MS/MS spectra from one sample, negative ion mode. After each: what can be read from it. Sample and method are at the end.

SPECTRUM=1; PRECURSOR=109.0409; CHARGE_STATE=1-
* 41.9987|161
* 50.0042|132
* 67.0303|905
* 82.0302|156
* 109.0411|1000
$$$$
Ion C5H5N2O-, likely [M-H]- of C5H6N2O; structure open. Eluted at 4.5 min. CE 77.
Structure candidates for C5H6N2O [M-H]-, most likely first: N-[(Z)-2-cyanoethenyl]acetamide, CC(=O)NC=CC#N (36%); N-(1-cyanoethenyl)acetamide, C=C(C#N)NC(C)=O (12%); 1-Acetylimidazole, CC(=O)n1ccnc1 (4%); something else (48%)
Peak assignments: 41.9987: CNO- (loss of C4H5N); 50.0042: C3N- (loss of C2H5NO); 67.0303: C3H3N2- (loss of C2H2O); 82.0302: C4H4NO- (loss of HCN); 109.0411: C5H5N2O- precursor

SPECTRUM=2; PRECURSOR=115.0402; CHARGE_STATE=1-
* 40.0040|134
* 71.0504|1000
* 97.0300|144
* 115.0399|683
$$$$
Ion C5H7O3-, likely [M-H]- of C5H8O3; structure open. Eluted at 4.7 min. CE 77.
Structure candidates for C5H8O3 [M-H]-, most likely first: Levulinic acid, CC(=O)CCC(=O)O (36%); 5-oxopentanoate, O=CCCCC(=O)O (9%); something else (55%)
Peak assignments: 71.0504: C4H7O- (loss of CO2); 97.0300: C5H5O2- (loss of H2O); 115.0399: C5H7O3- precursor

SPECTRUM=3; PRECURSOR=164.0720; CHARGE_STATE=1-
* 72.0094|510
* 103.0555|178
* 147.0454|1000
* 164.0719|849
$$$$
C9H11NO2, seen as [M-H]-; assigned to Phenylalanine, NC(Cc1ccccc1)C(=O)O. Class: Carboxylic acids and derivatives. Eluted at 4.5 min. CE 77.
Structure candidates for C9H11NO2 [M-H]-, most likely first: Phenylalanine, NC(Cc1ccccc1)C(=O)O (97%); something else (3%)
Peak assignments: 72.0094: C2H2NO2- (loss of C7H8); 103.0555: C8H7- (loss of CH3NO2); 147.0454: C9H7O2- (loss of NH3); 164.0719: C9H10NO2- precursor

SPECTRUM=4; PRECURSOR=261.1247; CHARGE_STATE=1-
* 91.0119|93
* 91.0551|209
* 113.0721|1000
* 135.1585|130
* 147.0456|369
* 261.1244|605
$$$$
Composition C14H17N2O3-; not identified further. Eluted at 4.5 min. CE 77.
Peak assignments: 91.0551: C7H7-; 113.0721: C5H9N2O-; 147.0456: C9H7O2-; 261.1244: C14H17N2O3- precursor

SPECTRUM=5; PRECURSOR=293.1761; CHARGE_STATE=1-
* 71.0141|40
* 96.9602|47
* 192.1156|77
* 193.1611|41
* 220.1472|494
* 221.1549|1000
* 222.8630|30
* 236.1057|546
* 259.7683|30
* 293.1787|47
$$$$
Unknown. Eluted at 4.7 min. CE 77.

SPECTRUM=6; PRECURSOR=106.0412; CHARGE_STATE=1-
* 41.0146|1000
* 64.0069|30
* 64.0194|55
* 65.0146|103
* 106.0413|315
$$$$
Composition C5H4N3-; not identified further. Eluted at 4.6 min. CE 77.
Peak assignments: 64.0194: C4H2N- (loss of CH2N2); 65.0146: C3HN2- (loss of C2H3N); 106.0413: C5H4N3- precursor

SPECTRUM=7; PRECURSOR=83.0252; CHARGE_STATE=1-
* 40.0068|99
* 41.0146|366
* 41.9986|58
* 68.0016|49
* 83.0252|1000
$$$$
Ion C3H3N2O-, likely [M-H]- of C3H4N2O; structure open. Eluted at 4.6 min. CE 77.
Structure candidates for C3H4N2O [M-H]-, most likely first: N-cyanoacetamide, CC(=O)NC#N (43%); something else (57%)
Peak assignments: 41.9986: CNO- (loss of C2H3N); 68.0016: C2N2O-•; 83.0252: C3H3N2O- precursor

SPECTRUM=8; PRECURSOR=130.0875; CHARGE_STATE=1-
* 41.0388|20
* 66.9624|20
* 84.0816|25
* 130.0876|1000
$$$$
Composition C6H12NO2-; not identified further. Eluted at 4.8 min. CE 77.
Peak assignments: 41.0388: C3H5- (loss of C3H7NO2); 84.0816: C5H10N- (loss of CH2O2); 130.0876: C6H12NO2- precursor

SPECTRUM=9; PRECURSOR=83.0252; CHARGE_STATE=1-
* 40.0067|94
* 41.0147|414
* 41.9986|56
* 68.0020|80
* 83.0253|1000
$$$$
Ion C3H3N2O-, likely [M-H]- of C3H4N2O; structure open. Eluted at 4.7 min. CE 77.
Structure candidates for C3H4N2O [M-H]-, most likely first: N-cyanoacetamide, CC(=O)NC#N (43%); something else (57%)
Peak assignments: 41.9986: CNO- (loss of C2H3N); 68.0020: C2N2O-•; 83.0253: C3H3N2O- precursor

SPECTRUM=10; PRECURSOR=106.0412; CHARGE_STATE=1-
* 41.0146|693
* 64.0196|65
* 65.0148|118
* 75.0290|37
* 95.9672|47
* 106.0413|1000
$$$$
Ion C5H4N3-, likely [M-H]- of C5H5N3; structure open. Eluted at 4.7 min. CE 77.
Structure candidates for C5H5N3 [M-H]-, most likely first: 5-ethynyl-1H-imidazol-2-amine, C#Cc1cnc(N)[nH]1 (11%); CC(CC#N)=NC#N (in silico) (4%); something else (85%)
Peak assignments: 64.0196: C4H2N- (loss of CH2N2); 65.0148: C3HN2- (loss of C2H3N); 106.0413: C5H4N3- precursor

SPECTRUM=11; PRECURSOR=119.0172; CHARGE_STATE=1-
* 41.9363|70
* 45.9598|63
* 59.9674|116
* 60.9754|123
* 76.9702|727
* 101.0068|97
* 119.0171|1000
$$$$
Ion formula probably C4H7O2S-. Class: Sulfonyls. Eluted at 4.6 min. CE 77.
Peak assignments: 60.9754: CHOS- (loss of C3H6O); 76.9702: CHO2S- (loss of C3H6); 101.0068: C4H5OS- (loss of H2O); 119.0171: C4H7O2S- precursor

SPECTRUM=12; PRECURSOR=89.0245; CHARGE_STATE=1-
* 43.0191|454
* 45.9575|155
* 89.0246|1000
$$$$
Composition C3H5O3-; not identified further. Eluted at 4.5 min. CE 77.
Peak assignments: 43.0191: C2H3O- (loss of CH2O2); 89.0246: C3H5O3- precursor

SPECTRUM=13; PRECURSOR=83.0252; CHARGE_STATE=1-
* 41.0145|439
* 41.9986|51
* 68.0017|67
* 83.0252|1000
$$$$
Ion C3H3N2O-, likely [M-H]- of C3H4N2O; structure open. Eluted at 4.5 min. CE 77.
Structure candidates for C3H4N2O [M-H]-, most likely first: N-cyanoacetamide, CC(=O)NC#N (30%); something else (70%)
Peak assignments: 41.9986: CNO- (loss of C2H3N); 68.0017: C2N2O-•; 83.0252: C3H3N2O- precursor

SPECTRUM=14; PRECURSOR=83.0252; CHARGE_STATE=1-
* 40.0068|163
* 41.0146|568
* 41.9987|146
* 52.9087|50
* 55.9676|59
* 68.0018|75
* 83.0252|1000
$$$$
Composition C3H3N2O-; not identified further. Eluted at 4.5 min. CE 77.
Peak assignments: 41.9987: CNO- (loss of C2H3N); 68.0018: C2N2O-•; 83.0252: C3H3N2O- precursor

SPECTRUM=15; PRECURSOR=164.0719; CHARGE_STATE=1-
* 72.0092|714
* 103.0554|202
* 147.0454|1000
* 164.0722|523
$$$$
C9H11NO2, seen as [M-H]-; assigned to Phenylalanine, NC(Cc1ccccc1)C(=O)O. Eluted at 4.7 min. CE 77.
Structure candidates for C9H11NO2 [M-H]-, most likely first: Phenylalanine, NC(Cc1ccccc1)C(=O)O (97%); something else (3%)
Peak assignments: 72.0092: C2H2NO2- (loss of C7H8); 103.0554: C8H7- (loss of CH3NO2); 147.0454: C9H7O2- (loss of NH3); 164.0722: C9H10NO2- precursor

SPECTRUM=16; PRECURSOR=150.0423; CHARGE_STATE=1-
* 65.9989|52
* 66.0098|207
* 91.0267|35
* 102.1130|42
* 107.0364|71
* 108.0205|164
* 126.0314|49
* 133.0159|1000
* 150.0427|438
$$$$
Putatively guanine (C5H5N5O, [M-H]-): Nc1nc(=O)c2[nH]cnc2[nH]1 Isomers are not excluded. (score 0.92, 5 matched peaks). Eluted at 4.8 min. CE 77.
Peak assignments: 107.0364: C4H3N4- (loss of HNCO); 108.0205: C4H2N3O- (loss of CH2N2); 150.0427: C5H4N5O- precursor

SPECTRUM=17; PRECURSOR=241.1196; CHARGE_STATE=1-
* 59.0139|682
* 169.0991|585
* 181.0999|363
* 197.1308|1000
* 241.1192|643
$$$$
Composition C11H17N2O4-; not identified further. Eluted at 4.5 min. CE 77.
Peak assignments: 59.0139: C2H3O2-; 169.0991: C8H13N2O2- (loss of C3H4O2); 197.1308: C10H17N2O2- (loss of CO2); 241.1192: C11H17N2O4- precursor

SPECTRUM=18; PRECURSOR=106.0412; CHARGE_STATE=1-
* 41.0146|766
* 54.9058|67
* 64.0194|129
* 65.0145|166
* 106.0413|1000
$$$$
Ion C5H4N3-, likely [M-H]- of C5H5N3; structure open. Eluted at 4.8 min. CE 77.
Structure candidates for C5H5N3 [M-H]-, most likely first: 5-ethynyl-1H-imidazol-2-amine, C#Cc1cnc(N)[nH]1 (11%); CC(CC#N)=NC#N (in silico) (4%); something else (85%)
Peak assignments: 64.0194: C4H2N- (loss of CH2N2); 65.0145: C3HN2- (loss of C2H3N); 106.0413: C5H4N3- precursor

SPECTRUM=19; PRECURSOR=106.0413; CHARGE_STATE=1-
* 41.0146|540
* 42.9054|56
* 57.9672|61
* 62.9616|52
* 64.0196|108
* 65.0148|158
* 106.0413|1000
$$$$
Composition C5H4N3-; not identified further. Eluted at 4.6 min. CE 77.
Peak assignments: 64.0196: C4H2N- (loss of CH2N2); 65.0148: C3HN2- (loss of C2H3N); 106.0413: C5H4N3- precursor

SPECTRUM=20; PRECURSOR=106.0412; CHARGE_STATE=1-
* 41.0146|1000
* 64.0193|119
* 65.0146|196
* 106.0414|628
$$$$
Ion C5H4N3-, likely [M-H]- of C5H5N3; structure open. Eluted at 4.9 min. CE 77.
Structure candidates for C5H5N3 [M-H]-, most likely first: 5-ethynyl-1H-imidazol-2-amine, C#Cc1cnc(N)[nH]1 (11%); CC(CC#N)=NC#N (in silico) (4%); something else (85%)
Peak assignments: 64.0193: C4H2N- (loss of CH2N2); 65.0146: C3HN2- (loss of C2H3N); 106.0414: C5H4N3- precursor

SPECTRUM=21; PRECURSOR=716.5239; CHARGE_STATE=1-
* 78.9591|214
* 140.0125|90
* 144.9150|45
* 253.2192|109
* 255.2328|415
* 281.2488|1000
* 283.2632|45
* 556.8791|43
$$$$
[M-H]- of PE 16:0_18:1, C39H76NO8P (rule-based lipid annotation). Double-bond positions are not determined. Eluted at 4.5 min. CE 77.
Peak assignments: 78.9591: O3P-; 140.0125: C2H7NO4P-; 255.2328: C16H31O2-; 281.2488: C18H33O2-

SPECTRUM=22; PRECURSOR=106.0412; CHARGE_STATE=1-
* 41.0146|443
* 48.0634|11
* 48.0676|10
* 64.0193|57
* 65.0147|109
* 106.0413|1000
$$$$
Composition C5H4N3-; not identified further. Eluted at 4.5 min. CE 77.
Peak assignments: 64.0193: C4H2N- (loss of CH2N2); 65.0147: C3HN2- (loss of C2H3N); 106.0413: C5H4N3- precursor

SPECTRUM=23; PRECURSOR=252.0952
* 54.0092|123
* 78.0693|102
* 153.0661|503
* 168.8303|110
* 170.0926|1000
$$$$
Unknown. Eluted at 4.8 min. CE 77.

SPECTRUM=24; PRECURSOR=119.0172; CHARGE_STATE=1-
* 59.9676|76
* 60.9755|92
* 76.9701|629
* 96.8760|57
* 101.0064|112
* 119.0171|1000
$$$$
Ion formula probably C4H7O2S-. Class: Sulfonyls. Eluted at 4.6 min. CE 77.
Peak assignments: 60.9755: CHOS- (loss of C3H6O); 76.9701: CHO2S- (loss of C3H6); 101.0064: C4H5OS- (loss of H2O); 119.0171: C4H7O2S- precursor

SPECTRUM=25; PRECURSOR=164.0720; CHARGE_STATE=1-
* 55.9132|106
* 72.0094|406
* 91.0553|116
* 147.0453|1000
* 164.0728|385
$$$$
C9H11NO2, seen as [M-H]-; assigned to Phenylalanine, NC(Cc1ccccc1)C(=O)O. Eluted at 4.6 min. CE 77.
Structure candidates for C9H11NO2 [M-H]-, most likely first: Phenylalanine, NC(Cc1ccccc1)C(=O)O (97%); something else (3%)
Peak assignments: 72.0094: C2H2NO2- (loss of C7H8); 91.0553: C7H7- (*Cc1ccccc1); 147.0453: C9H7O2- (loss of NH3); 164.0728: C9H10NO2- precursor

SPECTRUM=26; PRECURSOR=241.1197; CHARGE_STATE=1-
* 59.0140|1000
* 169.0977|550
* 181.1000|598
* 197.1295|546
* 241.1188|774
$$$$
Composition C11H17N2O4-; not identified further. Eluted at 4.6 min. CE 77.
Peak assignments: 59.0140: C2H3O2-; 169.0977: C8H13N2O2- (loss of C3H4O2); 197.1295: C10H17N2O2- (loss of CO2); 241.1188: C11H17N2O4- precursor

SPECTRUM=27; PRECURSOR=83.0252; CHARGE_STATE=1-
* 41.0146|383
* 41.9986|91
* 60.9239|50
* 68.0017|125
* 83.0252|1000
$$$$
Ion C3H3N2O-, likely [M-H]- of C3H4N2O; structure open. Eluted at 4.6 min. CE 77.
Structure candidates for C3H4N2O [M-H]-, most likely first: N-cyanoacetamide, CC(=O)NC#N (30%); something else (70%)
Peak assignments: 41.9986: CNO- (loss of C2H3N); 68.0017: C2N2O-•; 83.0252: C3H3N2O- precursor

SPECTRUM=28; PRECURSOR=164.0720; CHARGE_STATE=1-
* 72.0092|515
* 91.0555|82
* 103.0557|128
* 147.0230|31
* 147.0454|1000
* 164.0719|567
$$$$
C9H11NO2, seen as [M-H]-; assigned to Phenylalanine, NC(Cc1ccccc1)C(=O)O. Class: Carboxylic acids and derivatives. Eluted at 4.9 min. CE 77.
Structure candidates for C9H11NO2 [M-H]-, most likely first: Phenylalanine, NC(Cc1ccccc1)C(=O)O (97%); something else (3%)
Peak assignments: 72.0092: C2H2NO2- (loss of C7H8); 91.0555: C7H7- (*Cc1ccccc1); 103.0557: C8H7- (loss of CH3NO2); 147.0454: C9H7O2- (loss of NH3); 164.0719: C9H10NO2- precursor

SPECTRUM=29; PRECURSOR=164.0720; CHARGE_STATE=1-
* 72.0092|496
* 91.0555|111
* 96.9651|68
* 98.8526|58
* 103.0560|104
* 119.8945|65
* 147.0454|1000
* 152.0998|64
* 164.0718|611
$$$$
C9H11NO2, seen as [M-H]-; assigned to Phenylalanine, NC(Cc1ccccc1)C(=O)O. Eluted at 4.8 min. CE 77.
Structure candidates for C9H11NO2 [M-H]-, most likely first: Phenylalanine, NC(Cc1ccccc1)C(=O)O (96%); something else (4%)
Peak assignments: 72.0092: C2H2NO2- (loss of C7H8); 91.0555: C7H7- (*Cc1ccccc1); 103.0560: C8H7- (loss of CH3NO2); 147.0454: C9H7O2- (loss of NH3); 164.0718: C9H10NO2- precursor

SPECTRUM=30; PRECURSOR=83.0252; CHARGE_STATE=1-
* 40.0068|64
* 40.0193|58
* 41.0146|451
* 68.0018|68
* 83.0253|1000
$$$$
Ion C3H3N2O-, likely [M-H]- of C3H4N2O; structure open. Eluted at 4.8 min. CE 77.
Structure candidates for C3H4N2O [M-H]-, most likely first: N-cyanoacetamide, CC(=O)NC#N (43%); something else (57%)
Peak assignments: 40.0193: C2H2N- (loss of HNCO); 68.0018: C2N2O-•; 83.0253: C3H3N2O- precursor

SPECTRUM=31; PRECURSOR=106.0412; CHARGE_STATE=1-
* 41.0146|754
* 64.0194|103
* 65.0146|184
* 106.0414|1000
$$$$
Ion C5H4N3-, likely [M-H]- of C5H5N3; structure open. Eluted at 4.7 min. CE 77.
Structure candidates for C5H5N3 [M-H]-, most likely first: 5-ethynyl-1H-imidazol-2-amine, C#Cc1cnc(N)[nH]1 (11%); CC(CC#N)=NC#N (in silico) (4%); something else (85%)
Peak assignments: 64.0194: C4H2N- (loss of CH2N2); 65.0146: C3HN2- (loss of C2H3N); 106.0414: C5H4N3- precursor

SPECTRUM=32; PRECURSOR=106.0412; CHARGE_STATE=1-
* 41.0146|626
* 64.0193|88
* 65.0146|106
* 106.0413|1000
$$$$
Ion C5H4N3-, likely [M-H]- of C5H5N3; structure open. Eluted at 4.5 min. CE 77.
Structure candidates for C5H5N3 [M-H]-, most likely first: 5-ethynyl-1H-imidazol-2-amine, C#Cc1cnc(N)[nH]1 (11%); CC(CC#N)=NC#N (in silico) (4%); something else (85%)
Peak assignments: 64.0193: C4H2N- (loss of CH2N2); 65.0146: C3HN2- (loss of C2H3N); 106.0413: C5H4N3- precursor

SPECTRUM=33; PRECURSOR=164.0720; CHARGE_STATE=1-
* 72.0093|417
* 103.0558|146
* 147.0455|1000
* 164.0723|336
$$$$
C9H11NO2, seen as [M-H]-; assigned to Phenylalanine, NC(Cc1ccccc1)C(=O)O. Eluted at 4.6 min. CE 77.
Structure candidates for C9H11NO2 [M-H]-, most likely first: Phenylalanine, NC(Cc1ccccc1)C(=O)O (97%); something else (3%)
Peak assignments: 72.0093: C2H2NO2- (loss of C7H8); 103.0558: C8H7- (loss of CH3NO2); 147.0455: C9H7O2- (loss of NH3); 164.0723: C9H10NO2- precursor

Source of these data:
Species: Escherichia coli
Instrument: Thermo Orbitrap Exploris 240
Material: bacterial cell pellet
Strain: clinical isolate
Time: 0 h
Dose: 4x MIC
Title: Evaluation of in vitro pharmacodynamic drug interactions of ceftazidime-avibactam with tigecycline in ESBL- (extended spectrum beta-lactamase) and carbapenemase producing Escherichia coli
